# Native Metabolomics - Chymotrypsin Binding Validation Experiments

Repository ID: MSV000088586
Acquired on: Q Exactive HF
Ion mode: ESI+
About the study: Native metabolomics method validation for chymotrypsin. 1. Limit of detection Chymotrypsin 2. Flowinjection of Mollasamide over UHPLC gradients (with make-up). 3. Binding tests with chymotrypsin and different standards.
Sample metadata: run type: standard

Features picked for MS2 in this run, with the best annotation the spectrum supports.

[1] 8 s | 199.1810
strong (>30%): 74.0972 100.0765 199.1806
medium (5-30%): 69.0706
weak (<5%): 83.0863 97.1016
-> Ion C11H23N2O+, likely [M+H]+ of C11H22N2O; structure open.
Chance of each structure for C11H22N2O [M+H]+: 0.20 3-cyclohexyl-1,1-diethylurea, CCN(CC)C(=O)NC1CCCCC1 | 0.80 something else
Peak assignments: 69.0706: C5H9+ | 74.0972: C4H12N+ | 83.0863: C6H11+ | 97.1016: C7H13+ | 100.0765: C5H10NO+ | 199.1806: C11H23N2O+ precursor

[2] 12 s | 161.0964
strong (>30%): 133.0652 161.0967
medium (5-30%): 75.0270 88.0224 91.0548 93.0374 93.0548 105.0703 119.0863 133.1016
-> Composition C11H13O+; not identified further.
Peak assignments: 91.0548: C7H7+ | 105.0703: C8H9+ | 119.0863: C9H11+ | 133.0652: C9H9O+ | 133.1016: C10H13+ | 161.0967: C11H13O+ precursor

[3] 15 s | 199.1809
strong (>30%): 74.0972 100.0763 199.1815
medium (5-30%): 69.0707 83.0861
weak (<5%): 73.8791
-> Ion C11H23N2O+, likely [M+H]+ of C11H22N2O; structure open.
Chance of each structure for C11H22N2O [M+H]+: 0.20 3-cyclohexyl-1,1-diethylurea, CCN(CC)C(=O)NC1CCCCC1 | 0.80 something else
Peak assignments: 69.0707: C5H9+ | 74.0972: C4H12N+ | 83.0861: C6H11+ | 100.0763: C5H10NO+ | 199.1815: C11H23N2O+ precursor

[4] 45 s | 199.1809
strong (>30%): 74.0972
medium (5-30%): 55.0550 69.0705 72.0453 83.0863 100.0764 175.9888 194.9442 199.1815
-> Ion C11H23N2O+, likely [M+H]+ of C11H22N2O; structure open.
Chance of each structure for C11H22N2O [M+H]+: 0.20 3-cyclohexyl-1,1-diethylurea, CCN(CC)C(=O)NC1CCCCC1 | 0.80 something else
Peak assignments: 55.0550: C4H7+ | 69.0705: C5H9+ | 72.0453: C3H6NO+ | 74.0972: C4H12N+ | 83.0863: C6H11+ | 100.0764: C5H10NO+ | 199.1815: C11H23N2O+ precursor

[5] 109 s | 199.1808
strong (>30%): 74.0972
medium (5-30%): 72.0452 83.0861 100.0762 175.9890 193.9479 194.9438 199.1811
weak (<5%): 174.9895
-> Ion C11H23N2O+, likely [M+H]+ of C11H22N2O; structure open.
Chance of each structure for C11H22N2O [M+H]+: 0.20 3-cyclohexyl-1,1-diethylurea, CCN(CC)C(=O)NC1CCCCC1 | 0.80 something else
Peak assignments: 72.0452: C3H6NO+ | 74.0972: C4H12N+ | 83.0861: C6H11+ | 100.0762: C5H10NO+ | 199.1811: C11H23N2O+ precursor

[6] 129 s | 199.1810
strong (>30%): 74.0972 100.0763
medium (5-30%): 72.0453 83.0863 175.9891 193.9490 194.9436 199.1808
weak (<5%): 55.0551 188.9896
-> Ion C11H23N2O+, likely [M+H]+ of C11H22N2O; structure open.
Chance of each structure for C11H22N2O [M+H]+: 0.20 3-cyclohexyl-1,1-diethylurea, CCN(CC)C(=O)NC1CCCCC1 | 0.80 something else
Peak assignments: 55.0551: C4H7+ | 72.0453: C3H6NO+ | 74.0972: C4H12N+ | 83.0863: C6H11+ | 100.0763: C5H10NO+ | 199.1808: C11H23N2O+ precursor

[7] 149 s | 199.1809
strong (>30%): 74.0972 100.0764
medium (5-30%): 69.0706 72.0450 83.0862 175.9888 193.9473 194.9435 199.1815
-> Ion C11H23N2O+, likely [M+H]+ of C11H22N2O; structure open.
Chance of each structure for C11H22N2O [M+H]+: 0.20 3-cyclohexyl-1,1-diethylurea, CCN(CC)C(=O)NC1CCCCC1 | 0.80 something else
Peak assignments: 69.0706: C5H9+ | 72.0450: C3H6NO+ | 74.0972: C4H12N+ | 83.0862: C6H11+ | 100.0764: C5H10NO+ | 199.1815: C11H23N2O+ precursor

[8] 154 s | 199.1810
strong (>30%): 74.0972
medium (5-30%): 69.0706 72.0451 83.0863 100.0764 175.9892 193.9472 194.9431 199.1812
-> Ion C11H23N2O+, likely [M+H]+ of C11H22N2O; structure open.
Chance of each structure for C11H22N2O [M+H]+: 0.20 3-cyclohexyl-1,1-diethylurea, CCN(CC)C(=O)NC1CCCCC1 | 0.80 something else
Peak assignments: 69.0706: C5H9+ | 72.0451: C3H6NO+ | 74.0972: C4H12N+ | 83.0863: C6H11+ | 100.0764: C5H10NO+ | 199.1812: C11H23N2O+ precursor

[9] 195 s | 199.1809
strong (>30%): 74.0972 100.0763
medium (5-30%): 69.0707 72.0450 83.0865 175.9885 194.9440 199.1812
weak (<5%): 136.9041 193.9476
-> Ion C11H23N2O+, likely [M+H]+ of C11H22N2O; structure open.
Chance of each structure for C11H22N2O [M+H]+: 0.20 3-cyclohexyl-1,1-diethylurea, CCN(CC)C(=O)NC1CCCCC1 | 0.80 something else
Peak assignments: 69.0707: C5H9+ | 72.0450: C3H6NO+ | 74.0972: C4H12N+ | 83.0865: C6H11+ | 100.0763: C5H10NO+ | 199.1812: C11H23N2O+ precursor

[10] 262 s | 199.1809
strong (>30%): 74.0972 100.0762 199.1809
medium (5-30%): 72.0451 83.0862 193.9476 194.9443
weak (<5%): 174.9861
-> Ion C11H23N2O+, likely [M+H]+ of C11H22N2O; structure open.
Chance of each structure for C11H22N2O [M+H]+: 0.20 3-cyclohexyl-1,1-diethylurea, CCN(CC)C(=O)NC1CCCCC1 | 0.80 something else
Peak assignments: 72.0451: C3H6NO+ | 74.0972: C4H12N+ | 83.0862: C6H11+ | 100.0762: C5H10NO+ | 199.1809: C11H23N2O+ precursor

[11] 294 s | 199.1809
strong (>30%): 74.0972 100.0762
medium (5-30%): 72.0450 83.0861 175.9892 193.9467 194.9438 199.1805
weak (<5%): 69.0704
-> Ion C11H23N2O+, likely [M+H]+ of C11H22N2O; structure open. Likely class: Organic carbonic acids and derivatives.
Chance of each structure for C11H22N2O [M+H]+: 0.20 3-cyclohexyl-1,1-diethylurea, CCN(CC)C(=O)NC1CCCCC1 | 0.80 something else
Peak assignments: 69.0704: C5H9+ | 72.0450: C3H6NO+ | 74.0972: C4H12N+ | 83.0861: C6H11+ | 100.0762: C5H10NO+ | 199.1805: C11H23N2O+ precursor

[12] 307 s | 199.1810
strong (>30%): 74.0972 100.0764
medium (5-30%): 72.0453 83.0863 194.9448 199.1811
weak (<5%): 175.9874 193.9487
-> Ion C11H23N2O+, likely [M+H]+ of C11H22N2O; structure open.
Chance of each structure for C11H22N2O [M+H]+: 0.20 3-cyclohexyl-1,1-diethylurea, CCN(CC)C(=O)NC1CCCCC1 | 0.80 something else
Peak assignments: 72.0453: C3H6NO+ | 74.0972: C4H12N+ | 83.0863: C6H11+ | 100.0764: C5H10NO+ | 199.1811: C11H23N2O+ precursor

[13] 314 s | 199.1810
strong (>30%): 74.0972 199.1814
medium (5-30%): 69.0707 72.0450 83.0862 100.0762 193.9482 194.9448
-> Ion C11H23N2O+, likely [M+H]+ of C11H22N2O; structure open.
Chance of each structure for C11H22N2O [M+H]+: 0.20 3-cyclohexyl-1,1-diethylurea, CCN(CC)C(=O)NC1CCCCC1 | 0.80 something else
Peak assignments: 69.0707: C5H9+ | 72.0450: C3H6NO+ | 74.0972: C4H12N+ | 83.0862: C6H11+ | 100.0762: C5H10NO+ | 199.1814: C11H23N2O+ precursor

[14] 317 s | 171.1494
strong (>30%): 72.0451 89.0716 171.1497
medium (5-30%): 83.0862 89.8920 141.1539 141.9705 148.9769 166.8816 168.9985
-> Ion C9H19N2O+, likely [M+H]+ of C9H18N2O; structure open.
Peak assignments: 72.0451: C3H6NO+ | 83.0862: C6H11+ | 89.0716: C3H9N2O+ | 171.1497: C9H19N2O+ precursor

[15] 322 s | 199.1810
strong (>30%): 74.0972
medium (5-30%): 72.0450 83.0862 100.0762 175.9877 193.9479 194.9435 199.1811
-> Ion C11H23N2O+, likely [M+H]+ of C11H22N2O; structure open.
Chance of each structure for C11H22N2O [M+H]+: 0.20 3-cyclohexyl-1,1-diethylurea, CCN(CC)C(=O)NC1CCCCC1 | 0.80 something else
Peak assignments: 72.0450: C3H6NO+ | 74.0972: C4H12N+ | 83.0862: C6H11+ | 100.0762: C5H10NO+ | 199.1811: C11H23N2O+ precursor

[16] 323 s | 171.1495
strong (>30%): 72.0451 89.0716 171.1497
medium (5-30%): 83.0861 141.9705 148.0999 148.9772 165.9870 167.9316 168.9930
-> Ion C9H19N2O+, likely [M+H]+ of C9H18N2O; structure open.
Chance of each structure for C9H18N2O [M+H]+: 0.13 3-Cyclohexyl-1,1-dimethylurea, CN(C)C(=O)NC1CCCCC1 | 0.87 something else
Peak assignments: 72.0451: C3H6NO+ | 83.0861: C6H11+ | 89.0716: C3H9N2O+ | 171.1497: C9H19N2O+ precursor

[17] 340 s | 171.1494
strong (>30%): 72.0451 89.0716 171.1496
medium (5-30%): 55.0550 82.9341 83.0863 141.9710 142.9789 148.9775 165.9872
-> Ion C9H19N2O+, likely [M+H]+ of C9H18N2O; structure open.
Chance of each structure for C9H18N2O [M+H]+: 0.27 3-Cyclohexyl-1,1-dimethylurea, CN(C)C(=O)NC1CCCCC1 | 0.73 something else
Peak assignments: 55.0550: C4H7+ | 72.0451: C3H6NO+ | 83.0863: C6H11+ | 89.0716: C3H9N2O+ | 171.1496: C9H19N2O+ precursor

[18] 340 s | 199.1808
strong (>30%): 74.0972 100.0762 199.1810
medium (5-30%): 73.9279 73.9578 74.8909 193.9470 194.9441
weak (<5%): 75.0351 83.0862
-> Ion C11H23N2O+, likely [M+H]+ of C11H22N2O; structure open.
Chance of each structure for C11H22N2O [M+H]+: 0.20 3-cyclohexyl-1,1-diethylurea, CCN(CC)C(=O)NC1CCCCC1 | 0.80 something else
Peak assignments: 74.0972: C4H12N+ | 83.0862: C6H11+ | 100.0762: C5H10NO+ | 199.1810: C11H23N2O+ precursor

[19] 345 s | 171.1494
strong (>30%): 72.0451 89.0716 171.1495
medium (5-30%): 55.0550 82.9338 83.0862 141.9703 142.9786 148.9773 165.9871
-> Ion C9H19N2O+, likely [M+H]+ of C9H18N2O; structure open.
Chance of each structure for C9H18N2O [M+H]+: 0.27 3-Cyclohexyl-1,1-dimethylurea, CN(C)C(=O)NC1CCCCC1 | 0.73 something else
Peak assignments: 55.0550: C4H7+ | 72.0451: C3H6NO+ | 83.0862: C6H11+ | 89.0716: C3H9N2O+ | 171.1495: C9H19N2O+ precursor

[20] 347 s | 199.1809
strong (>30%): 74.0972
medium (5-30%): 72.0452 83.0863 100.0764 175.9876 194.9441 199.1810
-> Ion C11H23N2O+, likely [M+H]+ of C11H22N2O; structure open. Likely class: Organic carbonic acids and derivatives.
Chance of each structure for C11H22N2O [M+H]+: 0.20 3-cyclohexyl-1,1-diethylurea, CCN(CC)C(=O)NC1CCCCC1 | 0.80 something else
Peak assignments: 72.0452: C3H6NO+ | 74.0972: C4H12N+ | 83.0863: C6H11+ | 100.0764: C5H10NO+ | 199.1810: C11H23N2O+ precursor

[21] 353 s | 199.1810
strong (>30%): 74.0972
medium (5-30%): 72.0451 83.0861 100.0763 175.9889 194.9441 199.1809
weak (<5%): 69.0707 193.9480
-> Ion C11H23N2O+, likely [M+H]+ of C11H22N2O; structure open. Likely class: Organic carbonic acids and derivatives.
Chance of each structure for C11H22N2O [M+H]+: 0.20 3-cyclohexyl-1,1-diethylurea, CCN(CC)C(=O)NC1CCCCC1 | 0.80 something else
Peak assignments: 69.0707: C5H9+ | 72.0451: C3H6NO+ | 74.0972: C4H12N+ | 83.0861: C6H11+ | 100.0763: C5H10NO+ | 199.1809: C11H23N2O+ precursor

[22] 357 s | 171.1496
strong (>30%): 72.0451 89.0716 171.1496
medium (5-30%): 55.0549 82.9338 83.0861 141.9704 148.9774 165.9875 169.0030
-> Ion C9H19N2O+, likely [M+H]+ of C9H18N2O; structure open.
Chance of each structure for C9H18N2O [M+H]+: 0.27 3-Cyclohexyl-1,1-dimethylurea, CN(C)C(=O)NC1CCCCC1 | 0.73 something else
Peak assignments: 55.0549: C4H7+ | 72.0451: C3H6NO+ | 83.0861: C6H11+ | 89.0716: C3H9N2O+ | 171.1496: C9H19N2O+ precursor

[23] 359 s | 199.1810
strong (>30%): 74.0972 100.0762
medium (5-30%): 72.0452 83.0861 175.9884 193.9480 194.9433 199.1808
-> Ion C11H23N2O+, likely [M+H]+ of C11H22N2O; structure open.
Chance of each structure for C11H22N2O [M+H]+: 0.20 3-cyclohexyl-1,1-diethylurea, CCN(CC)C(=O)NC1CCCCC1 | 0.80 something else
Peak assignments: 72.0452: C3H6NO+ | 74.0972: C4H12N+ | 83.0861: C6H11+ | 100.0762: C5H10NO+ | 199.1808: C11H23N2O+ precursor

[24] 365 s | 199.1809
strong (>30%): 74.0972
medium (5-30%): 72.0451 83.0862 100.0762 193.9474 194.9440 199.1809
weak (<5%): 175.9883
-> Ion C11H23N2O+, likely [M+H]+ of C11H22N2O; structure open.
Chance of each structure for C11H22N2O [M+H]+: 0.20 3-cyclohexyl-1,1-diethylurea, CCN(CC)C(=O)NC1CCCCC1 | 0.80 something else
Peak assignments: 72.0451: C3H6NO+ | 74.0972: C4H12N+ | 83.0862: C6H11+ | 100.0762: C5H10NO+ | 199.1809: C11H23N2O+ precursor

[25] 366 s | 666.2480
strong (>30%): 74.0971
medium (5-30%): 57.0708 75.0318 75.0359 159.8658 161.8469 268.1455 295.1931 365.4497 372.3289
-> Level 4: C33H34F3N7O3S | [M+H]+.
Peak assignments: 57.0708: C4H9+ | 74.0971: C4H12N+ | 75.0359: C2H4FN2+

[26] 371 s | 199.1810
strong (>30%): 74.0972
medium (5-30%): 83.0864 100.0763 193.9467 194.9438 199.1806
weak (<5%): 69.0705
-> Ion C11H23N2O+, likely [M+H]+ of C11H22N2O; structure open.
Chance of each structure for C11H22N2O [M+H]+: 0.20 3-cyclohexyl-1,1-diethylurea, CCN(CC)C(=O)NC1CCCCC1 | 0.80 something else
Peak assignments: 69.0705: C5H9+ | 74.0972: C4H12N+ | 83.0864: C6H11+ | 100.0763: C5H10NO+ | 199.1806: C11H23N2O+ precursor

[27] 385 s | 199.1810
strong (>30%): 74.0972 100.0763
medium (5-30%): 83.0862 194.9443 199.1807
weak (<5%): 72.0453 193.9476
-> Ion C11H23N2O+, likely [M+H]+ of C11H22N2O; structure open. Likely class: Organic carbonic acids and derivatives.
Chance of each structure for C11H22N2O [M+H]+: 0.20 3-cyclohexyl-1,1-diethylurea, CCN(CC)C(=O)NC1CCCCC1 | 0.80 something else
Peak assignments: 72.0453: C3H6NO+ | 74.0972: C4H12N+ | 83.0862: C6H11+ | 100.0763: C5H10NO+ | 199.1807: C11H23N2O+ precursor

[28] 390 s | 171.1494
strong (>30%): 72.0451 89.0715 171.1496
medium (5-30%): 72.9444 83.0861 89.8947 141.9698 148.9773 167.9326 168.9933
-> Ion C9H19N2O+, likely [M+H]+ of C9H18N2O; structure open.
Chance of each structure for C9H18N2O [M+H]+: 0.17 3-Cyclohexyl-1,1-dimethylurea, CN(C)C(=O)NC1CCCCC1 | 0.83 something else
Peak assignments: 72.0451: C3H6NO+ | 83.0861: C6H11+ | 89.0715: C3H9N2O+ | 171.1496: C9H19N2O+ precursor

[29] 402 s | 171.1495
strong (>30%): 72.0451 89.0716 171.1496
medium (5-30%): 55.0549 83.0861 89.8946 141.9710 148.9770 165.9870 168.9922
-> Ion C9H19N2O+, likely [M+H]+ of C9H18N2O; structure open.
Chance of each structure for C9H18N2O [M+H]+: 0.38 3-Cyclohexyl-1,1-dimethylurea, CN(C)C(=O)NC1CCCCC1 | 0.62 something else
Peak assignments: 55.0549: C4H7+ | 72.0451: C3H6NO+ | 83.0861: C6H11+ | 89.0716: C3H9N2O+ | 171.1496: C9H19N2O+ precursor

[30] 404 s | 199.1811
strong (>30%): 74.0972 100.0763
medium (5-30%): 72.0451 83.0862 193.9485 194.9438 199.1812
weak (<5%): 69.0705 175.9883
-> Ion C11H23N2O+, likely [M+H]+ of C11H22N2O; structure open. Likely class: Organic carbonic acids and derivatives.
Chance of each structure for C11H22N2O [M+H]+: 0.20 3-cyclohexyl-1,1-diethylurea, CCN(CC)C(=O)NC1CCCCC1 | 0.80 something else
Peak assignments: 69.0705: C5H9+ | 72.0451: C3H6NO+ | 74.0972: C4H12N+ | 83.0862: C6H11+ | 100.0763: C5H10NO+ | 199.1812: C11H23N2O+ precursor

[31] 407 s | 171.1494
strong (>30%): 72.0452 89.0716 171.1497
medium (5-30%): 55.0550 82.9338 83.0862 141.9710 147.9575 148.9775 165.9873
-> Ion C9H19N2O+, likely [M+H]+ of C9H18N2O; structure open.
Chance of each structure for C9H18N2O [M+H]+: 0.40 3-Cyclohexyl-1,1-dimethylurea, CN(C)C(=O)NC1CCCCC1 | 0.60 something else
Peak assignments: 55.0550: C4H7+ | 72.0452: C3H6NO+ | 83.0862: C6H11+ | 89.0716: C3H9N2O+ | 171.1497: C9H19N2O+ precursor

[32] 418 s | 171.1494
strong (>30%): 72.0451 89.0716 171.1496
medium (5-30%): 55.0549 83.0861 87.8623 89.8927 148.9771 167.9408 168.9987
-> Ion C9H19N2O+, likely [M+H]+ of C9H18N2O; structure open.
Chance of each structure for C9H18N2O [M+H]+: 0.38 3-Cyclohexyl-1,1-dimethylurea, CN(C)C(=O)NC1CCCCC1 | 0.62 something else
Peak assignments: 55.0549: C4H7+ | 72.0451: C3H6NO+ | 83.0861: C6H11+ | 89.0716: C3H9N2O+ | 171.1496: C9H19N2O+ precursor

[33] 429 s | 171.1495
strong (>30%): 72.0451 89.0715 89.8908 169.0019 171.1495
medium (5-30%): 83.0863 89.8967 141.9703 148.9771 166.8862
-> Ion C9H19N2O+, likely [M+H]+ of C9H18N2O; structure open.
Chance of each structure for C9H18N2O [M+H]+: 0.11 3-Cyclohexyl-1,1-dimethylurea, CN(C)C(=O)NC1CCCCC1 | 0.89 something else
Peak assignments: 72.0451: C3H6NO+ | 83.0863: C6H11+ | 89.0715: C3H9N2O+ | 171.1495: C9H19N2O+ precursor

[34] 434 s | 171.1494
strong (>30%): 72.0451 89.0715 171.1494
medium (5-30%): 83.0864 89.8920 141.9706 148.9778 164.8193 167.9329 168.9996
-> Ion C9H19N2O+, likely [M+H]+ of C9H18N2O; structure open.
Chance of each structure for C9H18N2O [M+H]+: 0.16 3-Cyclohexyl-1,1-dimethylurea, CN(C)C(=O)NC1CCCCC1 | 0.84 something else
Peak assignments: 72.0451: C3H6NO+ | 83.0864: C6H11+ | 89.0715: C3H9N2O+ | 171.1494: C9H19N2O+ precursor

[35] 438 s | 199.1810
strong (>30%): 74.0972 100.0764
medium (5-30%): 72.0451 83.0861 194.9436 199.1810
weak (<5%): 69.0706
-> Ion C11H23N2O+, likely [M+H]+ of C11H22N2O; structure open. Likely class: Organic carbonic acids and derivatives.
Chance of each structure for C11H22N2O [M+H]+: 0.20 3-cyclohexyl-1,1-diethylurea, CCN(CC)C(=O)NC1CCCCC1 | 0.80 something else
Peak assignments: 69.0706: C5H9+ | 72.0451: C3H6NO+ | 74.0972: C4H12N+ | 83.0861: C6H11+ | 100.0764: C5H10NO+ | 199.1810: C11H23N2O+ precursor

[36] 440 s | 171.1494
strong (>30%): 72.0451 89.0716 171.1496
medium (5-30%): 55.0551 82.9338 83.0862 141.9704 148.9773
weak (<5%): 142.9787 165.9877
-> Ion C9H19N2O+, likely [M+H]+ of C9H18N2O; structure open.
Chance of each structure for C9H18N2O [M+H]+: 0.40 3-Cyclohexyl-1,1-dimethylurea, CN(C)C(=O)NC1CCCCC1 | 0.60 something else
Peak assignments: 55.0551: C4H7+ | 72.0451: C3H6NO+ | 83.0862: C6H11+ | 89.0716: C3H9N2O+ | 171.1496: C9H19N2O+ precursor

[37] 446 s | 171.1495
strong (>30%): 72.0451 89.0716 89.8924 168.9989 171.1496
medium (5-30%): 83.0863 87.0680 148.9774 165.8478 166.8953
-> Ion C9H19N2O+, likely [M+H]+ of C9H18N2O; structure open.
Chance of each structure for C9H18N2O [M+H]+: 0.14 3-Cyclohexyl-1,1-dimethylurea, CN(C)C(=O)NC1CCCCC1 | 0.86 something else
Peak assignments: 72.0451: C3H6NO+ | 83.0863: C6H11+ | 89.0716: C3H9N2O+ | 171.1496: C9H19N2O+ precursor

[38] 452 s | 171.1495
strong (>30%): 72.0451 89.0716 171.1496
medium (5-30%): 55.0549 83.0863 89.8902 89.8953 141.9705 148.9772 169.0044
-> Ion C9H19N2O+, likely [M+H]+ of C9H18N2O; structure open.
Chance of each structure for C9H18N2O [M+H]+: 0.39 3-Cyclohexyl-1,1-dimethylurea, CN(C)C(=O)NC1CCCCC1 | 0.61 something else
Peak assignments: 55.0549: C4H7+ | 72.0451: C3H6NO+ | 83.0863: C6H11+ | 89.0716: C3H9N2O+ | 171.1496: C9H19N2O+ precursor
